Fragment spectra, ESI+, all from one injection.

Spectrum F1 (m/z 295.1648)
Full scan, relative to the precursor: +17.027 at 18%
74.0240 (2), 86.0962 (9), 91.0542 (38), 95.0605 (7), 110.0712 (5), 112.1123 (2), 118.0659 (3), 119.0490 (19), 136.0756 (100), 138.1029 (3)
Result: Tentative: H-Tyr-Ile-OH (C15H22N2O4, [M+H]+), CCC(C)C(NC(=O)C(N)Cc1ccc(O)cc1)C(=O)O, or a close isomer. The spectrum does not separate it from H-Tyr-Leu-OH (CC(C)CC(NC(=O)C(N)Cc1ccc(O)cc1)C(=O)O). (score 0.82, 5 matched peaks). tR 219 s. CE 50.
Peak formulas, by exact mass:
- 136.0756: C8H10NO+
- 119.0490: C8H7O+
- 91.0542: C7H7+
- 86.0962: C5H12N+

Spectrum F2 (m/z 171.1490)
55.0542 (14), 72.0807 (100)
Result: Ion C9H19N2O+, likely [M+H]+ of C9H18N2O; structure open. Class: Carboxylic acids and derivatives. tR 219 s. CE 50.
Peak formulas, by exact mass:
- 72.0807: C4H10N+
- 55.0542: C4H7+
Ranked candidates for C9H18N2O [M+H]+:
- CC(C)C(N)C(=O)N1CCCC1 37%
- none of these 63%

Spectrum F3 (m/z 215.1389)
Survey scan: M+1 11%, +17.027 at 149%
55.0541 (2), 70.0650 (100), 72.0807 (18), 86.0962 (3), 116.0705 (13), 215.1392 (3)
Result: Level 2: H-Pro-Val-OH | C10H18N2O3 | [M+H]+ | CC(C)C(NC(=O)C1CCCN1)C(=O)O. tR 218 s. CE 50.
Peak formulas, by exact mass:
- 215.1392: C10H19N2O3+ (precursor)
- 116.0705: C5H10NO2+
- 86.0962: C5H12N+
- 72.0807: C4H10N+ valine immonium
- 70.0650: C4H8N+ pyrrolinium (proline/pyrrolidine immonium)
- 55.0541: C4H7+

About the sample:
Instrument: Thermo Orbitrap Exploris 240
Run type: pooled QC
This injection: material: Bacterial cells
Project: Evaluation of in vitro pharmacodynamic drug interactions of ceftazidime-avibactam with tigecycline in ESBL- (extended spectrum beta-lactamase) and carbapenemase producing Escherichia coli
